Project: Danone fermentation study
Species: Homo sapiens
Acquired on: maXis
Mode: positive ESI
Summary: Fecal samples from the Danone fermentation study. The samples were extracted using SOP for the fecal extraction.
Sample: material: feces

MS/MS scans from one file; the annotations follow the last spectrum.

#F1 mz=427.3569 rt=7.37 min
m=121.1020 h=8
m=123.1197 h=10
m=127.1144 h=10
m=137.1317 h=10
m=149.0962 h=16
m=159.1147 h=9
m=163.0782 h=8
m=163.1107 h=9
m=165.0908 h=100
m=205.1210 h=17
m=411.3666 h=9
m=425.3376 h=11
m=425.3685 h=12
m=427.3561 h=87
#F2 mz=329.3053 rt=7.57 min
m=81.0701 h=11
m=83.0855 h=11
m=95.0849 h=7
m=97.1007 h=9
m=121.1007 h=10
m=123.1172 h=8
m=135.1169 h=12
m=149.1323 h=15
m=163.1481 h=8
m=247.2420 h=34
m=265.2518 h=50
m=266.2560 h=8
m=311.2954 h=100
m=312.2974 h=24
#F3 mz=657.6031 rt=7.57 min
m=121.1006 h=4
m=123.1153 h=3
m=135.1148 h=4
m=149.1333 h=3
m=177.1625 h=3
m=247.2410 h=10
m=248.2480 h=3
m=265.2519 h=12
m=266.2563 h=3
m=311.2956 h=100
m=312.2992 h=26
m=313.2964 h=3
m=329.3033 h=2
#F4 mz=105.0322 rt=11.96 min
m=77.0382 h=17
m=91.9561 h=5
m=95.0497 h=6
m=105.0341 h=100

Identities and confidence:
F1 (427.3569): C29H47O2+; most likely C29H46O2 as [M+H]+. No structure assigned. Likely class: Prenol lipids.
Annotated peaks: 121.1020 C9H13+ | 137.1317 C10H17+ | 149.0962 C10H13O+ | 165.0908 C10H13O2+ | 427.3561 C29H47O2+ (precursor)
Ranked candidates for C29H46O2 [M+H]+: CC(C)=CCCC(C)=CCCC(C)CCCC1(C)CCc2c(C)c(O)c(C)c(C)c2O1: 35% | C=CC(C(C)CCC=C(C)CCCC(C)C)C1(C)CCc2c(C)c(O)c(C)c(C)c2O1: 7% | Cc1c(C)c2c(c(C)c1O)CCC(C)(CCCC(C)CC=CC(C)C=CCC(C)C)O2: 5% | CC(C)=CCCC(C)CCCC(C)=CCCC1(C)CCc2c(C)c(O)c(C)c(C)c2O1 (in silico): 3% | other: 50%
F2 (329.3053): Level 3: related to MG 18:1, with -CO (-27.9949 Da). Formula C20H40O3, [M+H]+. Treat the relationship as a lead only.
Annotated peaks: 81.0701 C6H9+ | 83.0855 C6H11+ | 95.0849 C7H11+ | 97.1007 C7H13+ | 121.1007 C9H13+ | 123.1172 C9H15+ | 135.1169 C10H15+ (loss of C10H26O3) | 149.1323 C11H17+ (loss of C9H24O3) | 163.1481 C12H19+ (loss of C8H22O3) | 247.2420 C18H31+ (loss of C2H10O3) | 265.2518 C18H33O+ (loss of C2H8O2) | 311.2954 C20H39O2+ (loss of H2O)
F3 (657.6031): The ion is C40H81O6+. Likely class: Fatty Acyls.
Annotated peaks: 265.2519 C18H33O+ | 311.2956 C20H39O2+
F4 (105.0322): The ion is C7H5O+.
Annotated peaks: 77.0382 C6H5+ (loss of CO) | 105.0341 C7H5O+ (precursor)
